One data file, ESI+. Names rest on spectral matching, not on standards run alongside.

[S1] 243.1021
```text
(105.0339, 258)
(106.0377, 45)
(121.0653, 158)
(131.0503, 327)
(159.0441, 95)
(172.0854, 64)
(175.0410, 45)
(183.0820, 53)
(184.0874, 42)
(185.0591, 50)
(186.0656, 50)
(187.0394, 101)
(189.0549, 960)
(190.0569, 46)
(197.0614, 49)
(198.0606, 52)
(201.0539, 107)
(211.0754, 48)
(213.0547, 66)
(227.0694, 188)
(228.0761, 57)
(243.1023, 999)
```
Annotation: The ion is C15H15O3+. Eluted at 6.5 min.
Chance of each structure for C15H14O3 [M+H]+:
  7-methoxy-8-(3-methylcyclobut-2-en-1-yl)chromen-2-one, COc1ccc2ccc(=O)oc2c1C1C=C(C)C1: 0.06
  7-methoxy-8-[(1Z)-3-methylbuta-1,3-dienyl]chromen-2-one, C=C(C)C=Cc1c(OC)ccc2ccc(=O)oc12: 0.05
  not listed: 0.89
Peak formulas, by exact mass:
  105.0339: C7H5O+ (loss of C8H10O2)
  121.0653: C8H9O+ (loss of C7H6O2)
  131.0503: C9H7O+ (loss of C6H8O2)
  159.0441: C10H7O2+ (loss of C5H8O)
  185.0591: C12H9O2+ (loss of C3H6O)
  187.0394: C11H7O3+ (loss of C4H8)
  189.0549: C11H9O3+ (loss of C4H6)
  201.0539: C12H9O3+ (loss of C3H6)
  211.0754: C14H11O2+ (loss of CH4O)
  213.0547: C13H9O3+ (loss of C2H6)
  243.1023: C15H15O3+ precursor

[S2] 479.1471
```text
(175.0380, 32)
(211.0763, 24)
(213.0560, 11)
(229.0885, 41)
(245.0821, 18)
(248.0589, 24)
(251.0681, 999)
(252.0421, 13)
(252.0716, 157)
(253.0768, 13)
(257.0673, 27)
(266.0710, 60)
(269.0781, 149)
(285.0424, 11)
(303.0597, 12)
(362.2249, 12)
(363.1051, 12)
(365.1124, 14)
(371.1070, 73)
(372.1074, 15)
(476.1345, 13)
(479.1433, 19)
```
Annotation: The ion is C28H24NaO6+. Class: Coumarins and derivatives. Eluted at 5.9 min.
Peak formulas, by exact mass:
  251.0681: C14H12NaO3+
  269.0781: C14H14NaO4+
  371.1070: C27H15O2+ (loss of CH9NaO4)
  479.1433: C28H24NaO6+ precursor

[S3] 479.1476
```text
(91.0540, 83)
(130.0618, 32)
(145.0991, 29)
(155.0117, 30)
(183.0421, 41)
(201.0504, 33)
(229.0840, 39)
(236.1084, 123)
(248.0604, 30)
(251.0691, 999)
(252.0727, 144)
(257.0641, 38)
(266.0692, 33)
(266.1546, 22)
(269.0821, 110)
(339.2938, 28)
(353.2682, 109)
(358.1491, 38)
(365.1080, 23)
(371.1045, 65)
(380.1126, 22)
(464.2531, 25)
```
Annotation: The ion is C28H24NaO6+. Eluted at 7.1 min.
Peak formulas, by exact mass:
  91.0540: C7H7+
  183.0421: C10H8NaO2+
  251.0691: C14H12NaO3+
  269.0821: C16H13O4+
  371.1045: C25H16NaO2+ (loss of C3H8O4)

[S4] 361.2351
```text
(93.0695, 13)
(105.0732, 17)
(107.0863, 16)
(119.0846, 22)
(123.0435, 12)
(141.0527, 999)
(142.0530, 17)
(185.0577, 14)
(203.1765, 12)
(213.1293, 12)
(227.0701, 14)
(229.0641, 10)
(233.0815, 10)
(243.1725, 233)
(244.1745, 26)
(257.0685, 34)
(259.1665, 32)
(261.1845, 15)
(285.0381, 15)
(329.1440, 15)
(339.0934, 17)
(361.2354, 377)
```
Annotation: C20H34NaO4+; most likely C20H34O4 as [M+Na]+. No structure assigned. Class: Prenol lipids. Eluted at 6.0 min.
Peak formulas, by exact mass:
  141.0527: C5H10NaO3+
  243.1725: C15H24NaO+ (loss of C5H10O3)
  361.2354: C20H34NaO4+ precursor

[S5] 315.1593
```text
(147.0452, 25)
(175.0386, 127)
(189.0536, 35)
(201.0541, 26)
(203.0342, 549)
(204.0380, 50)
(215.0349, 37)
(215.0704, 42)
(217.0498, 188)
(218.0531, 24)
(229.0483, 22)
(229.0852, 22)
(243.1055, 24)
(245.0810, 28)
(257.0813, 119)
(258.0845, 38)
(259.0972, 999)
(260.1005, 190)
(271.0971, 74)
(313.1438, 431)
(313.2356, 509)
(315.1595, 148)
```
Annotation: C19H23O4+; most likely C19H22O4 as [M+H]+. No structure assigned. Eluted at 6.8 min.
Peak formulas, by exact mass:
  175.0386: C10H7O3+ (loss of C9H16O)
  203.0342: C11H7O4+ (loss of C8H16)
  215.0704: C13H11O3+ (loss of C6H12O)
  217.0498: C12H9O4+ (loss of C7H14)
  257.0813: C15H13O4+ (loss of C4H10)
  259.0972: C15H15O4+ (loss of C4H8)
  271.0971: C16H15O4+ (loss of C3H8)
  315.1595: C19H23O4+ precursor

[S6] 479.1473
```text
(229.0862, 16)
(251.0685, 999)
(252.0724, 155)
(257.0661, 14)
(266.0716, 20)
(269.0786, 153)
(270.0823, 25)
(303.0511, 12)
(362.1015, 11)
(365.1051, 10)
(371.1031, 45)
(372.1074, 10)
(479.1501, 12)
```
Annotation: The ion is C28H24NaO6+. Eluted at 5.9 min.
Peak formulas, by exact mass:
  251.0685: C14H12NaO3+
  269.0786: C14H14NaO4+
  479.1501: C28H24NaO6+ precursor

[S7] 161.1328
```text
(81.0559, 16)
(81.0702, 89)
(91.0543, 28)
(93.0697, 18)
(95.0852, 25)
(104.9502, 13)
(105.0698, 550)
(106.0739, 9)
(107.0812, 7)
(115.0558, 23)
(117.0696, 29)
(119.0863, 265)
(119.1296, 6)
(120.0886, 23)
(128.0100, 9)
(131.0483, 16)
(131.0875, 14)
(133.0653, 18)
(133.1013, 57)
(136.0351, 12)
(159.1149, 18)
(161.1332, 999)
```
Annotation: The ion is C12H17+. Eluted at 5.1 min.
Peak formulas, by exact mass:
  81.0702: C6H9+ (loss of C6H8)
  91.0543: C7H7+ (loss of C5H10)
  95.0852: C7H11+ (loss of C5H6)
  105.0698: C8H9+ (loss of C4H8)
  117.0696: C9H9+ (loss of C3H8)
  119.0863: C9H11+ (loss of C3H6)
  133.1013: C10H13+ (loss of C2H4)
  161.1332: C12H17+ precursor

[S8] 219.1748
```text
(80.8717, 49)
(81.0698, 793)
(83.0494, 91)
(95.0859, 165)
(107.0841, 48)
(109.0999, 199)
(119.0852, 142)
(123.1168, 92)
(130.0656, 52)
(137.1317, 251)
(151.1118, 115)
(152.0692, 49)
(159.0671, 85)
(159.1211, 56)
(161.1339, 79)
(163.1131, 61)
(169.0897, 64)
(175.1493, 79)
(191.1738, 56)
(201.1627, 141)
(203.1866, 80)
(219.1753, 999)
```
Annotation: The ion is C15H23O+. Eluted at 5.1 min.
Chance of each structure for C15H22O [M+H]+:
  beta-Sinensal, C=CC(=C)CCC=C(C)CCC=C(C)C=O: 0.24
  alpha-Sinensal, C=CC(C)=CCC=C(C)CCC=C(C)C=O: 0.04
  8-methyl-4-prop-1-en-2-ylspiro[4.5]dec-8-ene-1-carbaldehyde, C=C(C)C1CCC(C=O)C12CC=C(C)CC2: 0.03
  Nootkatone, C=C(C)C1CCC2=CC(=O)CC(C)C2(C)C1: 0.03
  not listed: 0.66
Peak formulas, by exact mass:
  81.0698: C6H9+ (loss of C9H14O)
  83.0494: C5H7O+ (loss of C10H16)
  95.0859: C7H11+ (loss of C8H12O)
  119.0852: C9H11+ (loss of C6H12O)
  123.1168: C9H15+ (loss of C6H8O)
  137.1317: C10H17+ (loss of C5H6O)
  151.1118: C10H15O+ (loss of C5H8)
  175.1493: C13H19+ (loss of C2H4O)
  219.1753: C15H23O+ precursor

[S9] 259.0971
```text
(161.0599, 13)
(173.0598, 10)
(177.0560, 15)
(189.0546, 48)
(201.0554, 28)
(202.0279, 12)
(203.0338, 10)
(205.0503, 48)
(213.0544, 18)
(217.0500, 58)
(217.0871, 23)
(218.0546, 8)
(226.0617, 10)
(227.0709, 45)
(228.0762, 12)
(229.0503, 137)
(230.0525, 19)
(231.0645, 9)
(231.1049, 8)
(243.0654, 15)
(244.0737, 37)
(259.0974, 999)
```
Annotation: The ion is C15H15O4+. Possibly formed in the source. Eluted at 7.5 min.
Peak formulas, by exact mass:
  161.0599: C10H9O2+ (loss of C5H6O2)
  173.0598: C11H9O2+ (loss of C4H6O2)
  189.0546: C11H9O3+ (loss of C4H6O)
  201.0554: C12H9O3+ (loss of C3H6O)
  203.0338: C11H7O4+ (loss of C4H8)
  205.0503: C11H9O4+ (loss of C4H6)
  213.0544: C13H9O3+ (loss of C2H6O)
  217.0500: C12H9O4+ (loss of C3H6)
  217.0871: C13H13O3+ (loss of C2H2O)
  227.0709: C14H11O3+ (loss of CH4O)
  229.0503: C13H9O4+ (loss of C2H6)
  243.0654: C14H11O4+ (loss of CH4)
  244.0737: C14H12O4+•
  259.0974: C15H15O4+ precursor

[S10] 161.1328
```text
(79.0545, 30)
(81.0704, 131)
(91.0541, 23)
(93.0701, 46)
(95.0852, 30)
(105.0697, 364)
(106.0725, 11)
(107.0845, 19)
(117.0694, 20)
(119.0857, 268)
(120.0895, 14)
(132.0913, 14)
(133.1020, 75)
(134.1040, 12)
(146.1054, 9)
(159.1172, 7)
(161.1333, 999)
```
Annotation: The ion is C12H17+. Eluted at 6.5 min.
Peak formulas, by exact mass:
  79.0545: C6H7+ (loss of C6H10)
  81.0704: C6H9+ (loss of C6H8)
  91.0541: C7H7+ (loss of C5H10)
  93.0701: C7H9+ (loss of C5H8)
  95.0852: C7H11+ (loss of C5H6)
  105.0697: C8H9+ (loss of C4H8)
  117.0694: C9H9+ (loss of C3H8)
  119.0857: C9H11+ (loss of C3H6)
  133.1020: C10H13+ (loss of C2H4)
  161.1333: C12H17+ precursor

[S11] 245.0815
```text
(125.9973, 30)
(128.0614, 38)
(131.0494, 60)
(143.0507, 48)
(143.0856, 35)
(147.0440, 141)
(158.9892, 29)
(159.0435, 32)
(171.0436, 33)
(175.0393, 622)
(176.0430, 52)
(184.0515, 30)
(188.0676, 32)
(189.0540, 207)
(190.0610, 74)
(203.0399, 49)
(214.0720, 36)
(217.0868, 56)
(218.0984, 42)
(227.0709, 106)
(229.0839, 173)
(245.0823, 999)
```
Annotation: The ion is C14H13O4+. Possibly formed in the source. Eluted at 5.9 min.
Peak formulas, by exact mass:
  131.0494: C9H7O+ (loss of C5H6O3)
  143.0856: C11H11+ (loss of C3H2O4)
  147.0440: C9H7O2+ (loss of C5H6O2)
  159.0435: C10H7O2+ (loss of C4H6O2)
  171.0436: C11H7O2+ (loss of C3H6O2)
  175.0393: C10H7O3+ (loss of C4H6O)
  189.0540: C11H9O3+ (loss of C3H4O)
  217.0868: C13H13O3+ (loss of CO)
  227.0709: C14H11O3+ (loss of H2O)
  245.0823: C14H13O4+ precursor

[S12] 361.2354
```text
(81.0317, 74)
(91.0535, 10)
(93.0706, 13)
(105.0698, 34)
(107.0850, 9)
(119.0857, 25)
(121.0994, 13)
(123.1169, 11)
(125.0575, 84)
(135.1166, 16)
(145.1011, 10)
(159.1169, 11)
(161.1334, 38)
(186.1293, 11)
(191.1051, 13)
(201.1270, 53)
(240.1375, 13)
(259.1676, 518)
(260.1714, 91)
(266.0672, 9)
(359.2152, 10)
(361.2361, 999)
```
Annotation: C20H34NaO4+; most likely C20H34O4 as [M+Na]+. No structure assigned. Eluted at 6.5 min.
Peak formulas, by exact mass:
  81.0317: C3H6NaO+
  105.0698: C8H9+
  119.0857: C9H11+
  125.0575: C5H10NaO2+
  161.1334: C12H17+
  259.1676: C15H24NaO2+ (loss of C5H10O2)
  361.2361: C20H34NaO4+ precursor

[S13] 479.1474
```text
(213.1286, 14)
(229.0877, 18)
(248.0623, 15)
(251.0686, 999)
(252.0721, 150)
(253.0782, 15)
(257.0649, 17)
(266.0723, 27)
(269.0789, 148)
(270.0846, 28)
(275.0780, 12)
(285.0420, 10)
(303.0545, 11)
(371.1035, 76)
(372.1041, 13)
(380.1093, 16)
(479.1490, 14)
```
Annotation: The ion is C28H24NaO6+. Eluted at 6.0 min.
Peak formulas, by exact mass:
  251.0686: C14H12NaO3+
  269.0789: C14H14NaO4+
  371.1035: C25H16NaO2+ (loss of C3H8O4)
  479.1490: C28H24NaO6+ precursor

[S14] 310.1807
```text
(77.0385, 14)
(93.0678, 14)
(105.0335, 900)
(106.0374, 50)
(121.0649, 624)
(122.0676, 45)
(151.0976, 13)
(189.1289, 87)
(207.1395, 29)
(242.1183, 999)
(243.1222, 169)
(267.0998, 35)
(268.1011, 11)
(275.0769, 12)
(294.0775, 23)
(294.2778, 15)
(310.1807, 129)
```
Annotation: The ion is C20H24NO2+. Eluted at 6.6 min.
Peak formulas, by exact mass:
  105.0335: C7H5O+
  121.0649: C8H9O+ (loss of C12H15NO)
  242.1183: C15H16NO2+ (loss of C5H8)
  310.1807: C20H24NO2+ precursor

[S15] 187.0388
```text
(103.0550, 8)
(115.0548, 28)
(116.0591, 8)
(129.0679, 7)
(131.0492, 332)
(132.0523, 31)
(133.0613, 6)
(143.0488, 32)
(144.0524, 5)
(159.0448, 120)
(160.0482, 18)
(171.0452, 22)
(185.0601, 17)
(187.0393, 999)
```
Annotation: C11H7O3+; most likely C11H6O3 as [M+H]+. No structure assigned. Eluted at 5.4 min.
Peak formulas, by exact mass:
  115.0548: C9H7+ (loss of C2O3)
  131.0492: C9H7O+ (loss of C2O2)
  143.0488: C10H7O+ (loss of CO2)
  159.0448: C10H7O2+ (loss of CO)
  187.0393: C11H7O3+ precursor

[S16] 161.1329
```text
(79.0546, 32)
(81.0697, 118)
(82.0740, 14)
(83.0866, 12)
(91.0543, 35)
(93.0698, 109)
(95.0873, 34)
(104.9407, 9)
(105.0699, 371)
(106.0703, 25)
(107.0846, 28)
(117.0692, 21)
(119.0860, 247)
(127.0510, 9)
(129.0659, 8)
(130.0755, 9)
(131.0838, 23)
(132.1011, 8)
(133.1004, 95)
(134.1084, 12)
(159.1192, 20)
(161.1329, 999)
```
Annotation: The ion is C12H17+. Eluted at 6.5 min.
Peak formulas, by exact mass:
  79.0546: C6H7+ (loss of C6H10)
  81.0697: C6H9+ (loss of C6H8)
  91.0543: C7H7+ (loss of C5H10)
  93.0698: C7H9+ (loss of C5H8)
  105.0699: C8H9+ (loss of C4H8)
  117.0692: C9H9+ (loss of C3H8)
  119.0860: C9H11+ (loss of C3H6)
  133.1004: C10H13+ (loss of C2H4)
  161.1329: C12H17+ precursor

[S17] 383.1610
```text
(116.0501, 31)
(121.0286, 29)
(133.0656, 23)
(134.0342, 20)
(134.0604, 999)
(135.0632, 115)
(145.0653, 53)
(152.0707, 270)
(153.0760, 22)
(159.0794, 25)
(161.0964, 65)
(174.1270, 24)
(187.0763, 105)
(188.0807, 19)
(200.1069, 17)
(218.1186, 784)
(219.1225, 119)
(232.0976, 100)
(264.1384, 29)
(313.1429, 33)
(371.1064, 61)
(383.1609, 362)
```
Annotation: C21H23N2O5+; most likely C21H22N2O5 as [M+H]+. No structure assigned. Eluted at 7.1 min.
Peak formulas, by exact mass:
  134.0604: C8H8NO+
  145.0653: C10H9O+
  152.0707: C8H10NO2+
  161.0964: C11H13O+
  187.0763: C12H11O2+ (loss of C9H12N2O3)
  218.1186: C13H16NO2+ (loss of C8H7NO3)
  232.0976: C13H14NO3+ (loss of C8H9NO2)
  383.1609: C21H23N2O5+ precursor

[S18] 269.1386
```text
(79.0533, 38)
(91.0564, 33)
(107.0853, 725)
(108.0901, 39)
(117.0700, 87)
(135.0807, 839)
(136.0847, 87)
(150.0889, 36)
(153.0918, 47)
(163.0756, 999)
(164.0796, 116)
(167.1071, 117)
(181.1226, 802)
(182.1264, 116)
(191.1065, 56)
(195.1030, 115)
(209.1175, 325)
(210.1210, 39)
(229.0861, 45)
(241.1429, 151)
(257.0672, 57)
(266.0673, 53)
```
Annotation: The ion is C14H21O5+. Eluted at 5.5 min.
Peak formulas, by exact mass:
  107.0853: C8H11+ (loss of C6H10O5)
  117.0700: C9H9+ (loss of C5H12O5)
  135.0807: C9H11O+ (loss of C5H10O4)
  153.0918: C9H13O2+ (loss of C5H8O3)
  163.0756: C10H11O2+ (loss of C4H10O3)
  167.1071: C10H15O2+ (loss of C4H6O3)
  181.1226: C11H17O2+ (loss of C3H4O3)
  191.1065: C12H15O2+ (loss of C2H6O3)
  209.1175: C12H17O3+ (loss of C2H4O2)
  241.1429: C13H21O4+ (loss of CO)

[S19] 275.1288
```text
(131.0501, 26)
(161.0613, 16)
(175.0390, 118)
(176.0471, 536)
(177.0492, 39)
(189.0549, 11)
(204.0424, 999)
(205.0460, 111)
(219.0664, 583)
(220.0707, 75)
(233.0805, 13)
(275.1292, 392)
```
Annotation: Tentative: O-Methylcedrelopsin (C16H18O4, [M+H]+), COc1cc2ccc(=O)oc2c(CC=C(C)C)c1OC, or a close isomer. Eluted at 6.2 min.
Peak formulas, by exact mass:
  176.0471: C10H8O3+•
  189.0549: C11H9O3+ (loss of C5H10O)
  204.0424: C11H8O4+•
  219.0664: C12H11O4+ (loss of C4H8)
  233.0805: C13H13O4+ (loss of C3H6)
  275.1292: C16H19O4+ precursor

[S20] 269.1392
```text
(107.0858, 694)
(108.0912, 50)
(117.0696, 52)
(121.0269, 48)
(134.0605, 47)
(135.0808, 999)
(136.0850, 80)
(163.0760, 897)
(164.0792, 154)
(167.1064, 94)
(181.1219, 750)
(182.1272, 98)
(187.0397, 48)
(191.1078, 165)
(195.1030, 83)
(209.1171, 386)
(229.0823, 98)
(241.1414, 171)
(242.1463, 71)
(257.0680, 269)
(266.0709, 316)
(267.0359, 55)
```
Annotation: The ion is C14H21O5+. Eluted at 5.6 min.
Peak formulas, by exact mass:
  107.0858: C8H11+ (loss of C6H10O5)
  117.0696: C9H9+ (loss of C5H12O5)
  135.0808: C9H11O+ (loss of C5H10O4)
  163.0760: C10H11O2+ (loss of C4H10O3)
  167.1064: C10H15O2+ (loss of C4H6O3)
  181.1219: C11H17O2+ (loss of C3H4O3)
  191.1078: C12H15O2+ (loss of C2H6O3)
  209.1171: C12H17O3+ (loss of C2H4O2)

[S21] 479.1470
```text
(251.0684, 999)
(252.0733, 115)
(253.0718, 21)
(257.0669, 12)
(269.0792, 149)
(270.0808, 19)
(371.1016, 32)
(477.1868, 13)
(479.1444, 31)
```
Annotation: The ion is C28H24NaO6+. Class: Coumarins and derivatives. Eluted at 6.5 min.
Peak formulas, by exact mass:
  251.0684: C14H12NaO3+
  269.0792: C14H14NaO4+
  479.1444: C28H24NaO6+ precursor

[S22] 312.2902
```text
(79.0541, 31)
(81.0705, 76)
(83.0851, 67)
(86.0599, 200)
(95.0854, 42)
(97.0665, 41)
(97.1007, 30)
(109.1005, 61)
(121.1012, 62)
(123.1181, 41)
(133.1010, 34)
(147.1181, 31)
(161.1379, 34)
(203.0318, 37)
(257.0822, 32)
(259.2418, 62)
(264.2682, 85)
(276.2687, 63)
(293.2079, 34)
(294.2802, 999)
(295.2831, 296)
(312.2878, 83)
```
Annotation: C19H38NO2+; most likely C19H37NO2 as [M+H]+. No structure assigned. Eluted at 6.5 min.
Peak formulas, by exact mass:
  81.0705: C6H9+
  83.0851: C6H11+
  86.0599: C4H8NO+
  95.0854: C7H11+
  109.1005: C8H13+
  121.1012: C9H13+ (loss of C10H25NO2)
  259.2418: C19H31+ (loss of 2 H2O + NH3)
  264.2682: C18H34N+ (loss of CH4O2)
  276.2687: C19H34N+ (loss of 2 H2O)
  294.2802: C19H36NO+ (loss of H2O)
  312.2878: C19H38NO2+ precursor

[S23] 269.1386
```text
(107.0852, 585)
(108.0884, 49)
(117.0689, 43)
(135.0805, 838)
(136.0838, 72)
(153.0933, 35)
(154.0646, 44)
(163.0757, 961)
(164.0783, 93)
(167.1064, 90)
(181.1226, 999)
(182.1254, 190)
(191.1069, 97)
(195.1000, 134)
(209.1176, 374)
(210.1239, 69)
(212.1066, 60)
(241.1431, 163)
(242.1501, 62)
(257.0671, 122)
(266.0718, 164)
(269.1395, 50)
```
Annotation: The ion is C14H21O5+. Eluted at 5.7 min.
Peak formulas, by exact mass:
  107.0852: C8H11+ (loss of C6H10O5)
  135.0805: C9H11O+ (loss of C5H10O4)
  163.0757: C10H11O2+ (loss of C4H10O3)
  167.1064: C10H15O2+ (loss of C4H6O3)
  181.1226: C11H17O2+ (loss of C3H4O3)
  191.1069: C12H15O2+ (loss of C2H6O3)
  209.1176: C12H17O3+ (loss of C2H4O2)
  241.1431: C13H21O4+ (loss of CO)
  269.1395: C14H21O5+ precursor

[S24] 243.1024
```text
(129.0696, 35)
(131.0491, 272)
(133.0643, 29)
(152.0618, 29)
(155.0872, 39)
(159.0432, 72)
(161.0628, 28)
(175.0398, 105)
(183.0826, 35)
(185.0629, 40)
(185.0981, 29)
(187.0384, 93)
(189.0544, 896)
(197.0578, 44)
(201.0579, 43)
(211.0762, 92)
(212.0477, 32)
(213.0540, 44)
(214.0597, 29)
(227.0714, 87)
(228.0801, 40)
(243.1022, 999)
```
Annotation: The ion is C15H15O3+. Eluted at 6.5 min.
Peak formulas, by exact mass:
  131.0491: C9H7O+ (loss of C6H8O2)
  175.0398: C10H7O3+ (loss of C5H8)
  187.0384: C11H7O3+ (loss of C4H8)
  189.0544: C11H9O3+ (loss of C4H6)
  211.0762: C14H11O2+ (loss of CH4O)
  213.0540: C13H9O3+ (loss of C2H6)
  227.0714: C14H11O3+ (loss of CH4)
  243.1022: C15H15O3+ precursor

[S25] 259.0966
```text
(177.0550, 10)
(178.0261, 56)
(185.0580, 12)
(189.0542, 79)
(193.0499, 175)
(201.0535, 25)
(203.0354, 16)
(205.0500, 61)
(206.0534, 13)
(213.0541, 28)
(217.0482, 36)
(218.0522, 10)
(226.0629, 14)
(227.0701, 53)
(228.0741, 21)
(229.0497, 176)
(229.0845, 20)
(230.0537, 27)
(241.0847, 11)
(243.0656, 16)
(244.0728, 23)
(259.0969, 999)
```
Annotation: The ion is C15H15O4+. Eluted at 5.5 min.
Peak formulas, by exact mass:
  177.0550: C10H9O3+ (loss of C5H6O)
  178.0261: C9H6O4+•
  189.0542: C11H9O3+ (loss of C4H6O)
  193.0499: C10H9O4+ (loss of C5H6)
  205.0500: C11H9O4+ (loss of C4H6)
  213.0541: C13H9O3+ (loss of C2H6O)
  227.0701: C14H11O3+ (loss of CH4O)
  229.0497: C13H9O4+ (loss of C2H6)
  243.0656: C14H11O4+ (loss of CH4)
  244.0728: C14H12O4+•
  259.0969: C15H15O4+ precursor

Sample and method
Source: Citrus sinensis
Mass spectrometer: maXis 4G
Preparation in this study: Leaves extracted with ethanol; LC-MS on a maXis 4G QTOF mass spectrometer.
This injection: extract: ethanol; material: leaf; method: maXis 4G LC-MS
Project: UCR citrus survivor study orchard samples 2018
